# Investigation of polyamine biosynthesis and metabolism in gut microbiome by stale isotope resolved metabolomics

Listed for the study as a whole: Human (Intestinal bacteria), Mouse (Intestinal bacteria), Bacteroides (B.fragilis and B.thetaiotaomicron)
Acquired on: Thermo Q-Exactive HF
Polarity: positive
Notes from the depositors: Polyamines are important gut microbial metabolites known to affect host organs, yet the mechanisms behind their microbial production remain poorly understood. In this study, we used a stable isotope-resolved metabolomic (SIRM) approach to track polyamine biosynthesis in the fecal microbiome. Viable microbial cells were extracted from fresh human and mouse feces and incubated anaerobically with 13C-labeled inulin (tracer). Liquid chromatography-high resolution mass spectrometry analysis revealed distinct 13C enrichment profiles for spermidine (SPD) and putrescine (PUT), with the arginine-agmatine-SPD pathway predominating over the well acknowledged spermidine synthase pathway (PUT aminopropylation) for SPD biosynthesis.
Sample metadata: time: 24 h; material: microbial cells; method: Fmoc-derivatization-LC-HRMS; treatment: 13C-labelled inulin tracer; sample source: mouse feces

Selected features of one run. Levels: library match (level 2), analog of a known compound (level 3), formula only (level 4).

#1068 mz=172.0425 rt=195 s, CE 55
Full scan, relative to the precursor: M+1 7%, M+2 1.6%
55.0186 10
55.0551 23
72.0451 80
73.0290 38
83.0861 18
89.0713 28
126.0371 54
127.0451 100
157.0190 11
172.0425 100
Ion C7H10NO2S+, likely [M+H]+ of C7H9NO2S; structure open.
Annotated peaks: 55.0186 = C3H3O+; 55.0551 = C4H7+; 72.0451 = C3H6NO+ (C4H4OS lost); 73.0290 = C3H5O2+ (C4H5NS lost); 126.0371 = C6H8NS+ (CH2O2 lost); 157.0190 = C6H7NO2S+•; 172.0425 = C7H10NO2S+ precursor

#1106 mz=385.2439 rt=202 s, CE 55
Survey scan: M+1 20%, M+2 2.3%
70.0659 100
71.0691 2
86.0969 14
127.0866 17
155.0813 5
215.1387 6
Ion C18H33N4O5+, likely [M+H]+ of C18H32N4O5; structure open. Class: Polypeptides.
Ranked candidates for C18H32N4O5 [M+H]+: CCC(C)C(N)C(=O)NCC(=O)N1CCCC1C(=O)NC(C(=O)O)C(C)C (in silico), p=0.12; something else, p=0.88
Annotated peaks: 70.0659 = C4H8N+; 86.0969 = C5H12N+; 127.0866 = C6H11N2O+; 155.0813 = C7H11N2O2+; 215.1387 = C10H19N2O3+

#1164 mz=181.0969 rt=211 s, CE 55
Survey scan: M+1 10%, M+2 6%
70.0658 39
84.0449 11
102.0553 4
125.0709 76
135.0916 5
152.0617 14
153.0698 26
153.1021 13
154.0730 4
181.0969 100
Ion formula C9H13N2O2+; adduct and structure open. May be an in-source fragment.
Annotated peaks: 70.0658 = C4H8N+; 84.0449 = C4H6NO+ (C5H7NO lost); 102.0553 = C4H8NO2+ (C5H5N lost); 125.0709 = C6H9N2O+ (C3H4O lost); 135.0916 = C8H11N2+ (CH2O2 lost); 153.1021 = C8H13N2O+ (CO lost); 181.0969 = C9H13N2O2+ precursor

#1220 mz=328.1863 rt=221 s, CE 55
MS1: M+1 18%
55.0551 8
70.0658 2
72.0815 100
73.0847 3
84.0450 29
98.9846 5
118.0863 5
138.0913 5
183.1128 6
Ion C15H26N3O5+, likely [M+H]+ of C15H25N3O5; structure open.
Ranked candidates: CC(C)C(NC(=O)C(NC(=O)C1CCC(=O)N1)C(C)C)C(=O)O as [M+H]+ (in silico), p=0.19; Glu-Val-Val, CC(C)C(NC(=O)C(NC(=O)C(N)CCC(=O)O)C(C)C)C(=O)O as [M+H-H2O]+, p=0.11; something else, p=0.70
Annotated peaks: 55.0551 = C4H7+; 72.0815 = C4H10N+; 84.0450 = C4H6NO+; 118.0863 = C5H12NO2+; 138.0913 = C8H12NO+; 183.1128 = C9H15N2O2+

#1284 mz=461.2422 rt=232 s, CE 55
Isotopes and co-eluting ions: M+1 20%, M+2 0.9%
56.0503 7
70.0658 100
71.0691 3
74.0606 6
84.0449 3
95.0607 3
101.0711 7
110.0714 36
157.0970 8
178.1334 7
Ion formula C20H37N4O6S+; adduct and structure open. Class: Carboxylic acids and derivatives.
Annotated peaks: 56.0503 = C3H6N+; 70.0658 = C4H8N+; 74.0606 = C3H8NO+; 101.0711 = C4H9N2O+; 110.0714 = C5H8N3+; 157.0970 = C7H13N2O2+; 178.1334 = C10H16N3+

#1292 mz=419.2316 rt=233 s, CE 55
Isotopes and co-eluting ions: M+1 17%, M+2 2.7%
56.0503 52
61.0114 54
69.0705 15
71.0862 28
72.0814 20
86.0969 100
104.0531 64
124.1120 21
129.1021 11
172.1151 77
Ion C18H35N4O5S+, likely [M+H]+ of C18H34N4O5S; structure open. Class: Polypeptides.
Annotated peaks: 56.0503 = C3H6N+; 61.0114 = C2H5S+; 69.0705 = C5H9+; 71.0862 = C5H11+; 72.0814 = C4H10N+; 86.0969 = C5H12N+; 104.0531 = C4H10NS+; 124.1120 = C8H14N+; 129.1021 = C6H13N2O+; 172.1151 = C9H18NS+

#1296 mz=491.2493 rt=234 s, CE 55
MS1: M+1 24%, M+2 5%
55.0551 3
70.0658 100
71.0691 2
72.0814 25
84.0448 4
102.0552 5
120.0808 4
Ion formula C24H35N4O7+; adduct and structure open. Class: Carboxylic acids and derivatives.
Annotated peaks: 70.0658 = C4H8N+; 72.0814 = C4H10N+; 102.0552 = C4H8NO2+

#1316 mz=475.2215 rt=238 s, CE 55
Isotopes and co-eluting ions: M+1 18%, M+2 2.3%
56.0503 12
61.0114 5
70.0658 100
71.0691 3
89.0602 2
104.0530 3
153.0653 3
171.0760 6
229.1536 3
Ion formula C20H35N4O7S+; adduct and structure open.
Annotated peaks: 56.0503 = C3H6N+; 61.0114 = C2H5S+; 70.0658 = C4H8N+; 171.0760 = C7H11N2O3+

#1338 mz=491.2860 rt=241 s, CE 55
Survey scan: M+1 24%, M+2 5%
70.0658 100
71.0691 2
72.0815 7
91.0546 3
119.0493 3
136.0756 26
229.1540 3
Ion formula C25H39N4O6+; adduct and structure open.
Annotated peaks: 70.0658 = C4H8N+; 72.0815 = C4H10N+; 136.0756 = C8H10NO+

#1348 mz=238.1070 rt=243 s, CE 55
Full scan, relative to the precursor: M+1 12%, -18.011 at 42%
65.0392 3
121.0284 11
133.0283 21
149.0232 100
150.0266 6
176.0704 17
Ion C12H16NO4+, likely [M+H]+ of C12H15NO4; structure open. Class: Benzene and substituted derivatives.
Ranked candidates for C12H15NO4 [M+H]+: CN(C)C(=O)c1ccccc1C(=O)OCCO (in silico), p=0.20; something else, p=0.80
Annotated peaks: 121.0284 = C7H5O2+; 133.0283 = C8H5O2+; 149.0232 = C8H5O3+ (C4H11NO lost); 176.0704 = C10H10NO2+ (C2H6O2 lost)

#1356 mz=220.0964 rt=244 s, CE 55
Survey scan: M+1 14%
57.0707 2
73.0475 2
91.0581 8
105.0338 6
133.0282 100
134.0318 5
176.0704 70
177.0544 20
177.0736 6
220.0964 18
Ion formula C12H14NO3+; adduct and structure open. Class: Benzene and substituted derivatives.
Annotated peaks: 105.0338 = C7H5O+; 133.0282 = C8H5O2+ (C4H9NO lost); 176.0704 = C10H10NO2+ (C2H4O lost); 177.0544 = C10H9O3+ (C2H5N lost); 220.0964 = C12H14NO3+ precursor

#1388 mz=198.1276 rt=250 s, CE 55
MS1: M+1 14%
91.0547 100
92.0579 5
Ion formula C14H16N+; adduct and structure open. Class: Benzene and substituted derivatives.
Annotated peaks: 91.0547 = C7H7+

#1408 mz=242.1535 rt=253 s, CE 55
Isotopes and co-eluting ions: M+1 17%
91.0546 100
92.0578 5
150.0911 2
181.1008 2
Ion formula C16H20NO+; adduct and structure open. Class: Benzene and substituted derivatives.
Annotated peaks: 91.0546 = C7H7+

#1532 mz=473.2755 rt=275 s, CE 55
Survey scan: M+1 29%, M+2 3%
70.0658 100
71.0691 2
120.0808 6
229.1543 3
Ion formula C25H37N4O5+; adduct and structure open. Class: Polypeptides.
Annotated peaks: 70.0658 = C4H8N+; 120.0808 = C8H10N+

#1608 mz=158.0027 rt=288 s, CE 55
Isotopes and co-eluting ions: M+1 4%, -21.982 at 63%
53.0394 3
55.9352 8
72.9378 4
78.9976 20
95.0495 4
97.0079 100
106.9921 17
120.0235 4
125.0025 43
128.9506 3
Unknown.

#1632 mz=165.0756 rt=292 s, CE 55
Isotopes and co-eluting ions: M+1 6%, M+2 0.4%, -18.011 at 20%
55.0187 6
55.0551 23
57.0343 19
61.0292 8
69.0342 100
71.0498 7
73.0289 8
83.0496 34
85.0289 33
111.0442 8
Ion formula C6H13O5+; adduct and structure open.
Ranked candidates: Mannitol, OCC(O)C(O)C(O)C(O)CO as [M+H-H2O]+, p=0.30; 1,5-anhydro-glucitol, OCC1OCC(O)C(O)C1O as [M+H]+, p=0.08; 2-(hydroxymethyl)pentane-1,2,3,4,5-pentol, OCC(O)C(O)C(O)(CO)CO as [M+H-H2O]+, p=0.04; OCC(O)C(O)C(O)CC(O)O as [M+H-H2O]+ (in silico), p=0.03; something else, p=0.55
Annotated peaks: 55.0187 = C3H3O+; 55.0551 = C4H7+; 57.0343 = C3H5O+; 61.0292 = C2H5O2+; 69.0342 = C4H5O+ (C2H8O4 lost); 71.0498 = C4H7O+ (C2H6O4 lost); 73.0289 = C3H5O2+ (C3H8O3 lost); 83.0496 = C5H7O+ (CH6O4 lost); 85.0289 = C4H5O2+ (C2H8O3 lost); 111.0442 = C6H7O2+ (3 H2O lost)

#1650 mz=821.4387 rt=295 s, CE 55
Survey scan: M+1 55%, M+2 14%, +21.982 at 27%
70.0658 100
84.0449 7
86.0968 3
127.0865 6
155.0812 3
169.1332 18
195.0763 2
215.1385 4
Ion formula C38H61N8O12+; adduct and structure open. Class: Polypeptides.
Annotated peaks: 70.0658 = C4H8N+; 84.0449 = C4H6NO+; 127.0865 = C6H11N2O+; 169.1332 = C9H17N2O+

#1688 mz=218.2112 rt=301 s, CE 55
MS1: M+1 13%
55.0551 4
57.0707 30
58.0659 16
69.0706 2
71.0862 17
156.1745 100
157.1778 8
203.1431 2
Ion C12H28NO2+, likely [M+H]+ of C12H27NO2; structure open.
Annotated peaks: 57.0707 = C4H9+; 58.0659 = C3H8N+; 71.0862 = C5H11+; 156.1745 = C10H22N+ (C2H6O2 lost)

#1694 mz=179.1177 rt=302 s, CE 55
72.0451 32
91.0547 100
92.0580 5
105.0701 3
Ion formula C10H15N2O+; adduct and structure open. Class: Benzene and substituted derivatives.
Annotated peaks: 72.0451 = C3H6NO+; 91.0547 = C7H7+ (C3H8N2O lost)

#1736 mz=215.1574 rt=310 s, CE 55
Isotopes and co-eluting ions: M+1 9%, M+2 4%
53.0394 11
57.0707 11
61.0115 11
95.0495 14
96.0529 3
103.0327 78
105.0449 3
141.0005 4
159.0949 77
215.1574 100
Ion C11H23N2S+, likely [M+H]+ of C11H22N2S; structure open.
Ranked candidates for C11H22N2S [M+H]+: CCCCN(CCCC)C1=NCCS1 (in silico), p=0.05; 1,3-dibutylimidazolidine-2-thione, CCCCN1CCN(CCCC)C1=S, p=0.05; something else, p=0.90
Annotated peaks: 53.0394 = C4H5+; 57.0707 = C4H9+; 61.0115 = C2H5S+; 103.0327 = C3H7N2S+; 159.0949 = C7H15N2S+ (C4H8 lost); 215.1574 = C11H23N2S+ precursor

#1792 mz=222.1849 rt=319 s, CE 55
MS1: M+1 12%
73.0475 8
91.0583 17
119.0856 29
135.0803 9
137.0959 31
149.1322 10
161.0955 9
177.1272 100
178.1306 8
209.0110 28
Ion formula C14H24NO+; adduct and structure open.
Annotated peaks: 119.0856 = C9H11+; 135.0803 = C9H11O+ (C5H13N lost); 137.0959 = C9H13O+ (C5H11N lost); 149.1322 = C11H17+ (C3H7NO lost); 177.1272 = C12H17O+ (C2H7N lost)

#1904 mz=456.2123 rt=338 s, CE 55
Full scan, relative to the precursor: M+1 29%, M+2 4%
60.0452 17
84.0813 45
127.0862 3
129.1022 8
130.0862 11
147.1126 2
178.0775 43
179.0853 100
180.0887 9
Ion formula C24H30N3O6+; adduct and structure open.
Annotated peaks: 60.0452 = C2H6NO+; 84.0813 = C5H10N+; 129.1022 = C6H13N2O+; 130.0862 = C6H12NO2+; 178.0775 = C14H10+•; 179.0853 = C14H11+

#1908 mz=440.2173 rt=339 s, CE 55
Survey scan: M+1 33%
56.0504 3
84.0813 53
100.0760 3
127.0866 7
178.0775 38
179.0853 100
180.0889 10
Ion C24H30N3O5+, likely [M+H]+ of C24H29N3O5; structure open.
Annotated peaks: 84.0813 = C5H10N+; 127.0866 = C6H11N2O+; 178.0775 = C14H10+•; 179.0853 = C14H11+

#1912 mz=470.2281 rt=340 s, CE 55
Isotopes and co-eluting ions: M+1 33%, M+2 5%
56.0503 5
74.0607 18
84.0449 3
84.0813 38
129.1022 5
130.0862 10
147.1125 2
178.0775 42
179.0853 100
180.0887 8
Ion formula C25H32N3O6+; adduct and structure open. Class: Fluorenes.
Annotated peaks: 56.0503 = C3H6N+; 74.0607 = C3H8NO+; 84.0813 = C5H10N+; 129.1022 = C6H13N2O+; 130.0862 = C6H12NO2+; 178.0775 = C14H10+•; 179.0853 = C14H11+

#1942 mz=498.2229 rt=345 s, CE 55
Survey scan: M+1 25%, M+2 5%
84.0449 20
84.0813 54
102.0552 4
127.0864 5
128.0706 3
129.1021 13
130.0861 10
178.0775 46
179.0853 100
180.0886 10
Ion formula C26H32N3O7+; adduct and structure open.
Annotated peaks: 84.0449 = C4H6NO+; 84.0813 = C5H10N+; 102.0552 = C4H8NO2+; 127.0864 = C6H11N2O+; 129.1021 = C6H13N2O+; 130.0861 = C6H12NO2+; 178.0775 = C14H10+•; 179.0853 = C14H11+

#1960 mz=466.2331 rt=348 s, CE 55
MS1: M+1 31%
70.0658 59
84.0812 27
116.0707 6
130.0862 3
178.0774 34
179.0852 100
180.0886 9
Ion formula C26H32N3O5+; adduct and structure open.
Annotated peaks: 70.0658 = C4H8N+; 84.0812 = C5H10N+; 116.0707 = C5H10NO2+; 178.0774 = C14H10+•; 179.0852 = C14H11+

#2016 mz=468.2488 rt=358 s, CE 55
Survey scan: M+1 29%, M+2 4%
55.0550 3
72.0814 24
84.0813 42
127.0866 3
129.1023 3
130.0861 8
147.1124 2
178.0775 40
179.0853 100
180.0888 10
Ion formula C26H34N3O5+; adduct and structure open.
Annotated peaks: 72.0814 = C4H10N+; 84.0813 = C5H10N+; 130.0861 = C6H12NO2+; 178.0775 = C14H10+•; 179.0853 = C14H11+

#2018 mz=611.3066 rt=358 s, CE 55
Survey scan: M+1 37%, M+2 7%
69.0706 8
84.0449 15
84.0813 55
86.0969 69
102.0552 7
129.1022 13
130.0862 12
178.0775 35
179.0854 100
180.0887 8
Ion formula C32H43N4O8+; adduct and structure open. Class: Polypeptides.
Annotated peaks: 69.0706 = C5H9+; 84.0449 = C4H6NO+; 84.0813 = C5H10N+; 86.0969 = C5H12N+; 102.0552 = C4H8NO2+; 129.1022 = C6H13N2O+; 130.0862 = C6H12NO2+; 178.0775 = C14H10+•; 179.0854 = C14H11+

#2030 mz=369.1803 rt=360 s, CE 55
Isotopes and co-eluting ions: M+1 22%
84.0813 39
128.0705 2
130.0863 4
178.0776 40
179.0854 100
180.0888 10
Ion C21H25N2O4+, likely [M+H]+ of C21H24N2O4; structure open. Class: Fluorenes.
Ranked candidates for C21H24N2O4 [M+H]+: NC(CCCCNC(=O)OCC1c2ccccc2-c2ccccc21)C(=O)O, p=0.30; Fmoc-Lys-OH, NCCCCC(NC(=O)OCC1c2ccccc2-c2ccccc21)C(=O)O, p=0.27; something else, p=0.43
Annotated peaks: 84.0813 = C5H10N+; 178.0776 = C14H10+•; 179.0854 = C14H11+

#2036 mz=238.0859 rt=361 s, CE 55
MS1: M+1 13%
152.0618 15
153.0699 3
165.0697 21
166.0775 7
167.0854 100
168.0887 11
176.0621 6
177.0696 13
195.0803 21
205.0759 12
Ion formula C15H12NO2+; adduct and structure open.
Annotated peaks: 152.0618 = C12H8+•; 165.0697 = C13H9+ (C2H3NO2 lost); 167.0854 = C13H11+ (C2HNO2 lost); 177.0696 = C14H9+ (CH3NO2 lost); 195.0803 = C14H11O+ (HNCO lost)

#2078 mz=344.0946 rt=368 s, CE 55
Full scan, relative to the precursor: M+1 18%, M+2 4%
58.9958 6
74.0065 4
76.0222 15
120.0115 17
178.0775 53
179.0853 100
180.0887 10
Ion C18H18NO4S+, likely [M+H]+ of C18H17NO4S; structure open. Class: Fluorenes.
Ranked candidates for C18H17NO4S [M+H]+: Fmoc-cysteine, O=C(NC(CS)C(=O)O)OCC1c2ccccc2-c2ccccc21, p=0.40; NC(CSC(=O)OCC1c2ccccc2-c2ccccc21)C(=O)O, p=0.26; something else, p=0.34
Annotated peaks: 58.9958 = C2H3S+; 76.0222 = C2H6NS+; 120.0115 = C3H6NO2S+; 178.0775 = C14H10+•; 179.0853 = C14H11+

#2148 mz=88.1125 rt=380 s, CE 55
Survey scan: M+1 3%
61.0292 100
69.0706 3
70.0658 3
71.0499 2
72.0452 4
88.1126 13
Unassigned.

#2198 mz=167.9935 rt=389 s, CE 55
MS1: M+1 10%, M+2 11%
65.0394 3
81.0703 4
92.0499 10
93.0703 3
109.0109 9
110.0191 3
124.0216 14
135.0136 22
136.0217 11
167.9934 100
Neutral formula C7H5NS2 ([M+H]+); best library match 2-Mercaptobenzothiazole, SMILES S=c1[nH]c2ccccc2s1. A positional isomer or stereoisomer could give the same spectrum.
Annotated peaks: 65.0394 = C5H5+; 92.0499 = C6H6N+ (CS2 lost); 109.0109 = C6H5S+ (CHNS lost); 110.0191 = C6H6S+•; 124.0216 = C6H6NS+ (CS lost); 135.0136 = C7H5NS+•; 136.0217 = C7H6NS+ (S lost); 167.9934 = C7H6NS2+ precursor

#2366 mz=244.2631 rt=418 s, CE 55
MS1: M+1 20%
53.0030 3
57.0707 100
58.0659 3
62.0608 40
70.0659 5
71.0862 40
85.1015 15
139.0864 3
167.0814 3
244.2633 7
Ion C15H34NO+, likely [M+H]+ of C15H33NO; structure open.
Ranked candidates for C15H33NO [M+H]+: 2-(tridecan-2-ylamino)ethanol, CCCCCCCCCCCC(C)NCCO, p=0.16; something else, p=0.84
Annotated peaks: 57.0707 = C4H9+; 62.0608 = C2H8NO+; 70.0659 = C4H8N+; 71.0862 = C5H11+; 85.1015 = C6H13+; 244.2633 = C15H34NO+ precursor

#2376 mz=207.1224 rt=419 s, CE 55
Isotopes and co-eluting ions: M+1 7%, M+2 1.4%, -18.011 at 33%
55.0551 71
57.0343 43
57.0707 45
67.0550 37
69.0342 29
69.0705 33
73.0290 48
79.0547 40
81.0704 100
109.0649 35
Ion C9H19O5+, likely [M+H]+ of C9H18O5; structure open.
Ranked candidates for C9H18O5 [M+H]+: 2-(hydroxymethyl)-6-propan-2-yloxane-3,4,5-triol, CC(C)C1OC(CO)C(O)C(O)C1O, p=0.11; 2-(1,2-dihydroxyethyl)-5-propan-2-yloxolane-3,4-diol, CC(C)C1OC(C(O)CO)C(O)C1O, p=0.04; something else, p=0.85
Annotated peaks: 55.0551 = C4H7+; 57.0343 = C3H5O+; 57.0707 = C4H9+; 67.0550 = C5H7+; 69.0342 = C4H5O+; 69.0705 = C5H9+; 73.0290 = C3H5O2+; 79.0547 = C6H7+; 81.0704 = C6H9+; 109.0649 = C7H9O+ (C2H10O4 lost)

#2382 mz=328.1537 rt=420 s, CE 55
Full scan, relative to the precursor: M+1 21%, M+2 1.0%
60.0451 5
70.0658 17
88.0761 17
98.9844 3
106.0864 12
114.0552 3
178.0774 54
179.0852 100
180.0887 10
Ion C19H22NO4+, likely [M+H]+ of C19H21NO4; structure open. Class: Fluorenes.
Ranked candidates for C19H21NO4 [M+H]+: CC(O)C(CO)NC(=O)OCC1c2ccccc2-c2ccccc21, p=0.45; 9H-fluoren-9-ylmethyl N,N-bis(2-hydroxyethyl)carbamate, O=C(OCC1c2ccccc2-c2ccccc21)N(CCO)CCO, p=0.21; something else, p=0.34
Annotated peaks: 60.0451 = C2H6NO+; 70.0658 = C4H8N+; 88.0761 = C4H10NO+; 106.0864 = C4H12NO2+; 178.0774 = C14H10+•; 179.0852 = C14H11+

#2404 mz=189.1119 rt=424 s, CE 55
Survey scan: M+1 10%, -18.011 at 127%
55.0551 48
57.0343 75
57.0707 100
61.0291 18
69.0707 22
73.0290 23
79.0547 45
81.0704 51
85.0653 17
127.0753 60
Ion formula C9H17O4+; adduct and structure open.
Annotated peaks: 55.0551 = C4H7+; 57.0343 = C3H5O+; 57.0707 = C4H9+; 61.0291 = C2H5O2+; 69.0707 = C5H9+; 73.0290 = C3H5O2+; 79.0547 = C6H7+; 81.0704 = C6H9+; 85.0653 = C5H9O+; 127.0753 = C7H11O2+ (C2H6O2 lost)

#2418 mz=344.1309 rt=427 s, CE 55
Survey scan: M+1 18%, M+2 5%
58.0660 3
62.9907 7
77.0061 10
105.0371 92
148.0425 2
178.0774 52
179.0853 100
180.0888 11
Ion formula C19H22NO3S+; adduct and structure open.
Annotated peaks: 62.9907 = CH3OS+; 77.0061 = C2H5OS+; 105.0371 = C4H9OS+; 178.0774 = C14H10+•; 179.0853 = C14H11+
